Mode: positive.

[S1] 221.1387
large (>40%): m/z 103.0754 [C5H11O2+ loss of C5H10O3], 103.0391 [C4H7O3+ loss of C6H14O2], 87.0442 [C4H7O2+ loss of C6H14O3]
medium (10-40%): m/z 119.0704 [C5H11O3+ loss of C5H10O2], 101.0962 [C6H13O+ loss of C4H8O4], 89.0598 [C4H9O2+ loss of C6H12O3]
small (<10%): m/z 147.0653, 107.0703 [C4H11O3+ loss of C6H10O2], 83.0857 [C6H11+ loss of C4H10O5]
Annotation: Ion C10H21O5+, likely [M+H]+ of C10H20O5; structure open. (p = 0.98). RT 5.5 min.
Possible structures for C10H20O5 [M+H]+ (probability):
34% 2-[2-(2-butoxyethoxy)ethoxy]acetic acid, CCCCOCCOCCOCC(=O)O
66% something else

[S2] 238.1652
large (>40%): m/z 103.0754 [C5H11O2+ loss of C5H13NO3], 103.0391 [C4H7O3+ loss of C6H17NO2]
medium (10-40%): m/z 221.1386 [C10H21O5+ loss of NH3], 119.0704 [C5H11O3+ loss of C5H13NO2], 87.0442 [C4H7O2+ loss of C6H17NO3]
small (<10%): m/z 175.1330 [C9H19O3+ loss of CH5NO2], 165.0759 [C6H13O5+ loss of C4H11N], 147.0652, 119.1067, 107.0703 [C4H11O3+ loss of C6H13NO2], 101.0962 [C6H13O+ loss of C4H11NO4], 89.0598 [C4H9O2+ loss of C6H15NO3], 83.0857
Annotation: Composition C10H24NO5+; not identified further. Class: Carboxylic acids and derivatives. (p = 0.99). RT 5.5 min.

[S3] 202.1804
large (>40%): m/z 202.1803 [C11H24NO2+ precursor], 142.1592 [C9H20N+ loss of C2H4O2]
medium (10-40%): m/z 90.0551 [C3H8NO2+ loss of C8H16]
small (<10%): m/z 184.1697 [C11H22NO+ loss of H2O], 184.1335, 170.1178, 167.1072, 161.0962, 156.1748, 153.0912, 142.1230 [C8H16NO+ loss of C3H8O], 135.0806, 125.0962 [C8H13O+ loss of C3H11NO], 107.0856 [C8H11+ loss of C3H13NO2], 100.1122 [C6H14N+ loss of C5H10O2], 97.1013 [C7H13+ loss of C4H11NO2], 86.0966, 83.0857
Annotation: Ion C11H24NO2+, likely [M+H]+ of C11H23NO2; structure open. Class: Carboxylic acids and derivatives. (p = 0.98). RT 5.6 min.

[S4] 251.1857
large (>40%): m/z 89.0598 [C4H9O2+ loss of C8H18O3]
medium (10-40%): m/z 145.1224 [C8H17O2+ loss of C4H10O3], 133.0860, 101.0961 [C6H13O+ loss of C6H14O4]
small (<10%): m/z 251.1856 [C12H27O5+ precursor], 195.1228 [C8H19O5+ loss of C4H8], 177.1123 [C8H17O4+ loss of C4H10O], 151.0966 [C6H15O4+ loss of C6H12O], 107.0703 [C4H11O3+ loss of C8H16O2], 83.0857 [C6H11+ loss of C6H16O5]
Annotation: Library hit: Tetraethyleneglycol monobutyl ether; C12H26O5; [M+H]+; CCCCOCCOCCOCCOCCO. RT 5.6 min.

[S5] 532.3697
large (>40%): m/z 133.0861, 89.0599 [C4H9O2+]
medium (10-40%): m/z 191.1280 [C9H19O4+], 177.1124 [C8H17O4+], 147.1017 [C7H15O3+], 117.0547 [C5H9O3+], 103.0755 [C5H11O2+], 87.0442 [C4H7O2+]
small (<10%): m/z 515.3438, 235.1543, 205.1441, 161.1175, 161.0813, 131.0705 [C6H11O3+], 129.0912, 107.0703, 101.0599 [C5H9O2+], 85.0651
Annotation: Ion C24H54NO11+, likely [M+NH4]+ of C24H50O11; structure open. Class: Organooxygen compounds. (p = 0.97). RT 5.6 min.
Possible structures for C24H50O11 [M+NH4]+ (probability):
11% COCCOCCOCCOCCOCCOCCOCCOCCOCCOCCOC(C)C
89% something else

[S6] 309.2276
large (>40%): m/z 117.0912 [C6H13O2+ loss of C9H20O4], 99.0806 [C6H11O+]
medium (10-40%): m/z 309.2264 [C15H33O6+ precursor], 175.1331 [C9H19O3+ loss of C6H14O3], 157.1225 [C9H17O2+ loss of C6H16O4], 143.1068 [C8H15O2+ loss of C7H18O4], 115.0756 [C6H11O2+ loss of C9H22O4], 85.0650 [C5H9O+], 81.0701 [C6H9+]
small (<10%): m/z 291.1959, 291.1217, 273.1850, 245.1535, 245.1172, 233.1748 [C12H25O4+ loss of C3H8O2], 155.1069, 147.0442, 145.1013 [C11H13+ loss of C4H20O6], 119.0857 [C9H11+ loss of C6H22O6], 109.0649, 107.0857 [C8H11+], 105.0701, 101.0962 [C6H13O+], 97.0649 [C6H9O+], 95.0856 [C7H11+], 93.0700 [C7H9+], 83.0858 [C6H11+], 79.0544 [C6H7+]
Annotation: Ion C15H33O6+, likely [M+H]+ of C15H32O6; structure open. Class: Organooxygen compounds. (p = 0.97). RT 5.6 min.
Possible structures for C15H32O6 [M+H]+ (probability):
8% 1-[2,2-bis(2-hydroxypropoxymethyl)butoxy]propan-2-ol, CCC(COCC(C)O)(COCC(C)O)COCC(C)O
7% 3-[2,2-bis(3-hydroxypropoxymethyl)butoxy]propan-1-ol, CCC(COCCCO)(COCCCO)COCCCO
85% something else

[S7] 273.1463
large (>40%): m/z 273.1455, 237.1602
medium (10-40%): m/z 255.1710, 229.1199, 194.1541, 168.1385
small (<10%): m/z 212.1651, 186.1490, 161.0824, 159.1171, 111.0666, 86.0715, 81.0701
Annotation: No annotation. RT 5.6 min.

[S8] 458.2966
large (>40%): m/z 103.0391 [C4H7O3+]
medium (10-40%): m/z 133.0861, 117.0548 [C5H9O3+], 101.0599 [C5H9O2+], 89.0599 [C4H9O2+], 87.0443 [C4H7O2+]
small (<10%): m/z 249.1331, 209.1020, 191.1280 [C9H19O4+], 191.0916 [C8H15O5+], 173.1176 [C9H17O3+], 163.0969 [C7H15O4+], 147.1018 [C7H15O3+], 147.0654 [C6H11O4+], 131.0704 [C6H11O3+], 117.0911 [C6H13O2+], 115.0755 [C6H11O2+], 113.0598, 107.0704, 103.0754 [C5H11O2+], 99.0806, 75.0444 [C3H7O2+]
Annotation: Ion C20H44NO10+, likely [M+NH4]+ of C20H40O10; structure open. Class: Carboxylic acids and derivatives. (p = 0.98). RT 5.6 min.

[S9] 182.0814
large (>40%): m/z 164.0707 [C9H10NO2+ loss of H2O], 136.0759 [C8H10NO+ loss of CH2O2]
small (<10%): m/z 182.0806 [C9H12NO3+ precursor], 140.0706, 100.1122
Annotation: Composition C9H12NO3+; not identified further. (p = 1.00). RT 5.6 min.

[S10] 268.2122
large (>40%): m/z 251.1855 [C12H27O5+ loss of NH3], 89.0598 [C4H9O2+ loss of C8H21NO3]
medium (10-40%): m/z 195.1228 [C8H19O5+ loss of C4H11N], 145.1224 [C8H17O2+ loss of C4H13NO3], 133.0860, 101.0961 [C6H13O+ loss of C6H17NO4]
small (<10%): m/z 189.1487, 177.1122, 151.0966, 107.0703, 83.0857 [C6H11+ loss of C6H19NO5]
Annotation: Best structure, with high confidence: Tetraethyleneglycol monobutyl ether, CCCCOCCOCCOCCOCCO (C12H26O5, [M+NH4]+). Class: Organooxygen compounds. (p = 0.92). RT 5.6 min.
Possible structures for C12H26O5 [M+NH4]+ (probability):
92% Tetraethyleneglycol monobutyl ether, CCCCOCCOCCOCCOCCO
8% something else

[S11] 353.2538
large (>40%): m/z 117.0911 [C6H13O2+], 103.0755 [C5H11O2+]
medium (10-40%): m/z 175.1332 [C9H19O3+ loss of C8H18O4], 161.1175 [C8H17O3+ loss of C9H20O4], 115.0755 [C6H11O2+]
small (<10%): m/z 353.2542 [C17H37O7+ precursor], 335.1476, 317.1759, 317.1387, 299.2009, 289.1435, 271.1677, 271.1345, 243.1379, 229.1222, 145.1015, 133.1013, 123.0804, 119.0858 [C9H11+], 107.0856 [C8H11+], 103.0391 [C4H7O3+], 101.0599 [C5H9O2+], 99.0806, 97.0649 [C6H9O+], 95.0857 [C7H11+], 93.0700, 85.0650 [C5H9O+], 81.0701 [C6H9+]
Annotation: Ion C17H37O7+, likely [M+H]+ of C17H36O7; structure open. (p = 0.95). RT 5.6 min.

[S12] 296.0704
large (>40%): m/z 296.0703 [C12H14N3O4S+ precursor], 198.0221 [C8H8NO3S+ loss of C4H6N2O], 134.0602 [C8H8NO+ loss of C4H6N2O3S]
medium (10-40%): m/z 251.1856, 194.0385 [C8H8N3OS+ loss of C4H6O3], 190.0978 [C10H12N3O+ loss of C2H2O3S], 188.0820 [C10H10N3O+ loss of C2H4O3S], 160.0872 [C9H10N3+ loss of C3H4O4S], 147.0800 [C10H11O+ loss of C2H3N3O3S], 146.0715 [C8H8N3+ loss of C4H6O4S], 136.0759 [C8H10NO+ loss of C4H4N2O3S], 108.0445 [C6H6NO+ loss of C6H8N2O3S], 99.0554 [C4H7N2O+ loss of C8H7NO3S], 87.0442
small (<10%): m/z 278.1408, 236.1287, 236.0496 [C10H10N3O2S+ loss of C2H4O2], 230.0929 [C12H12N3O2+ loss of H2O2S], 189.0899, 162.0664 [C8H8N3O+ loss of C4H6O3S], 156.0115 [C6H6NO2S+ loss of C6H8N2O2], 152.0707 [C8H10NO2+ loss of C4H4N2O2S], 150.0551 [C8H8NO2+ loss of C4H6N2O2S], 133.0861, 94.0653 [C6H8N+], 93.0574 [C6H7N+•], 93.0337 [C6H5O+], 89.0598
Annotation: Neutral formula C12H13N3O4S ([M+H]+); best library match Acetyl-sulfamethoxazole, SMILES N(c1cc(C)on1)S(=O)(=O)c1ccc(NC(C)=O)cc1. Class: Benzenoids > Benzene and substituted derivatives. RT 5.6 min.

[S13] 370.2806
large (>40%): m/z 103.0755 [C5H11O2+]
medium (10-40%): m/z 353.2540 [C17H37O7+ loss of NH3], 161.1174 [C8H17O3+], 117.0911 [C6H13O2+]
small (<10%): m/z 219.1594, 175.1331 [C9H19O3+ loss of C8H21NO4], 128.0707, 115.0754, 101.0599 [C5H9O2+]
Annotation: Ion C17H40NO7+, likely [M+NH4]+ of C17H36O7; structure open. Class: Organooxygen compounds. (p = 0.98). RT 5.7 min.
Possible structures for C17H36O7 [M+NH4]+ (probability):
7% CC(O)COC(C)COC(C)COC(C)COC(C)COCCO (in silico)
3% OCCCOCCCOCCCOCCCOCCOCCCO (in silico)
90% something else

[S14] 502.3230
large (>40%): m/z 117.0548 [C5H9O3+], 103.0391 [C4H7O3+], 89.0598 [C4H9O2+]
medium (10-40%): m/z 147.1017 [C7H15O3+], 133.0861, 131.0705 [C6H11O3+], 103.0755 [C5H11O2+], 101.0599 [C5H9O2+], 87.0442 [C4H7O2+]
small (<10%): m/z 485.2951, 447.3473, 219.1221, 205.1432 [C10H21O4+], 205.1076 [C9H17O5+], 191.1279 [C9H19O4+], 177.1124 [C8H17O4+], 175.0967, 161.1175, 161.0811 [C7H13O4+], 147.0654 [C6H11O4+], 131.1069, 117.0911 [C6H13O2+], 115.0756, 107.0704
Annotation: Ion C22H48NO11+, likely [M+NH4]+ of C22H44O11; structure open. Class: Carboxylic acids and derivatives. (p = 0.99). RT 5.7 min.
Possible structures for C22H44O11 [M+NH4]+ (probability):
34% COC(=O)COCCOCCOCCOCCOCCOCCOCCOCCOC(C)C
10% CC(C)(C)OC(=O)COCCOCCOCCOCCOCCOCCOCCOCCO
56% something else

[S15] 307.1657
large (>40%): m/z 290.1390 [C16H20NO4+ loss of NH3], 289.1548 [C16H21N2O3+ loss of H2O], 272.1283 [C16H18NO3+ loss of H2O + NH3], 150.0551 [C8H8NO2+ loss of C8H15NO2], 138.0914 [C8H12NO+ loss of C8H11NO3], 122.0601 [C7H8NO+ loss of C9H15NO3]
medium (10-40%): m/z 307.1637 [C16H23N2O4+ precursor], 244.1334 [C15H18NO2+ loss of CH5NO2], 230.1178 [C14H16NO2+ loss of C2H7NO2], 202.1226 [C13H16NO+ loss of C3H7NO3], 164.0707 [C9H10NO2+ loss of C7H13NO2], 152.0706 [C8H10NO2+ loss of C8H13NO2], 140.1070 [C8H14NO+ loss of C8H9NO3], 115.0754 [C6H11O2+ loss of C10H12N2O2], 108.0444 [C6H6NO+ loss of C10H17NO3], 97.0649 [C6H9O+]
small (<10%): m/z 243.1374, 216.1381 [C14H18NO+ loss of C2H5NO3], 216.1025 [C13H14NO2+ loss of C3H9NO2], 174.0915 [C11H12NO+ loss of C5H11NO3], 136.0758 [C8H10NO+ loss of C8H13NO3], 131.1067, 124.0757 [C7H10NO+ loss of C9H13NO3], 99.0805 [C6H11O+], 95.0856 [C7H11+], 87.0442 [C4H7O2+], 85.0649, 81.0701 [C6H9+]
Annotation: Composition C16H23N2O4+; not identified further. (p = 0.98). RT 5.7 min.

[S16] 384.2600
large (>40%): m/z 131.0705 [C6H11O3+], 117.0548 [C5H9O3+]
medium (10-40%): m/z 155.1069 [C9H15O2+], 133.0861, 103.0755 [C5H11O2+], 101.0599 [C5H9O2+], 89.0599 [C4H9O2+], 87.0443 [C4H7O2+]
small (<10%): m/z 384.2642 [C17H38NO8+ precursor], 367.2336 [C17H35O8+ loss of NH3], 349.1653, 331.1558, 303.1598, 233.1378, 219.1588, 190.0499, 189.1126, 175.1335, 175.0971 [C8H15O4+], 161.1176 [C8H17O3+], 147.1017, 117.0912 [C6H13O2+], 115.0755 [C6H11O2+], 107.0493, 103.0392 [C4H7O3+], 99.0442, 85.0651
Annotation: Ion C17H38NO8+, likely [M+NH4]+ of C17H34O8; structure open. Class: Carboxylic acids and derivatives. (p = 0.96). RT 5.7 min.

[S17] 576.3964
large (>40%): m/z 133.0862, 89.0599 [C4H9O2+]
medium (10-40%): m/z 177.1125 [C8H17O4+], 147.1018 [C7H15O3+], 117.0548 [C5H9O3+], 103.0755 [C5H11O2+], 101.0599 [C5H9O2+], 87.0443 [C4H7O2+]
small (<10%): m/z 559.3721, 235.1543, 205.1436, 191.1281 [C9H19O4+], 161.1175, 161.0813, 145.0862, 131.0705 [C6H11O3+], 129.0913, 117.0910, 107.0705, 85.0651
Annotation: Ion C26H58NO12+, likely [M+NH4]+ of C26H54O12; structure open. Class: Organooxygen compounds. (p = 0.97). RT 5.7 min.
Possible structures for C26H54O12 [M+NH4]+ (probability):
16% COCCOCCOCCOCCOCCOCCOCCOCCOCCOCCOCCOC(C)C
8% CCCCOCCOCCOCCOCCOCCOCCOCCOCCOCCOCCOCCO
76% something else

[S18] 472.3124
large (>40%): m/z 131.0705 [C6H11O3+], 117.0548 [C5H9O3+], 89.0599 [C4H9O2+]
medium (10-40%): m/z 173.1177 [C9H17O3+], 155.1069 [C9H15O2+], 133.0861, 115.0756 [C6H11O2+], 113.0599 [C6H9O2+], 103.0755 [C5H11O2+], 103.0392 [C4H7O3+], 87.0443 [C4H7O2+]
small (<10%): m/z 263.1490, 205.1073, 191.1283 [C9H19O4+], 189.1125 [C9H17O4+], 187.0967 [C9H15O4+], 177.1125 [C8H17O4+], 175.0975, 161.0812 [C7H13O4+], 147.1018 [C7H15O3+], 147.0653 [C6H11O4+], 117.0911 [C6H13O2+], 101.0599 [C5H9O2+], 99.0805 [C6H11O+], 99.0441 [C5H7O2+], 97.0650 [C6H9O+], 83.0858, 75.0445 [C3H7O2+]
Annotation: Ion C21H46NO10+, likely [M+NH4]+ of C21H42O10; structure open. (p = 0.98). RT 5.7 min.

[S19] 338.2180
large (>40%): m/z 131.0704 [C6H11O3+]
medium (10-40%): m/z 115.0755 [C6H11O2+], 113.0598 [C6H9O2+], 103.0755 [C5H11O2+]
small (<10%): m/z 191.1280, 189.1123, 97.0649
Annotation: Ion C15H32NO7+, likely [M+NH4]+ of C15H28O7; structure open. (p = 0.91). RT 5.7 min.

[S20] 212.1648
large (>40%): m/z 212.1647 [C12H22NO2+ precursor]
medium (10-40%): m/z 166.1228 [C10H16NO+ loss of C2H6O], 98.0602 [C5H8NO+ loss of C7H14O], 86.0602 [C4H8NO+ loss of C8H14O]
small (<10%): m/z 195.1024, 194.1538 [C12H20NO+ loss of H2O], 194.1169, 167.1069 [C10H15O2+ loss of C2H7N], 152.1059, 150.0634, 140.1072, 138.1278 [C9H16N+ loss of C3H6O2], 138.0914, 127.1119 [C8H15O+ loss of C4H7NO], 126.0997, 126.0913 [C7H12NO+ loss of C5H10O], 125.0963 [C8H13O+ loss of C4H9NO], 124.1124, 124.0759 [C7H10NO+ loss of C5H12O], 123.1170, 110.0602 [C6H8NO+ loss of C6H14O], 109.1013 [C8H13+ loss of C4H9NO2], 107.0856 [C8H11+ loss of C4H11NO2], 96.0444 [C5H6NO+ loss of C7H16O], 95.0857 [C7H11+ loss of C5H11NO2], 86.0966 [C5H12N+ loss of C7H10O2], 83.0857 [C6H11+ loss of C6H11NO2], 81.0702 [C6H9+ loss of C6H13NO2]
Annotation: Composition C12H22NO2+; not identified further. (p = 1.00). RT 5.8 min.

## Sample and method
Source given for the study: environmental samples
Acquired on: Q Exactive
Preparation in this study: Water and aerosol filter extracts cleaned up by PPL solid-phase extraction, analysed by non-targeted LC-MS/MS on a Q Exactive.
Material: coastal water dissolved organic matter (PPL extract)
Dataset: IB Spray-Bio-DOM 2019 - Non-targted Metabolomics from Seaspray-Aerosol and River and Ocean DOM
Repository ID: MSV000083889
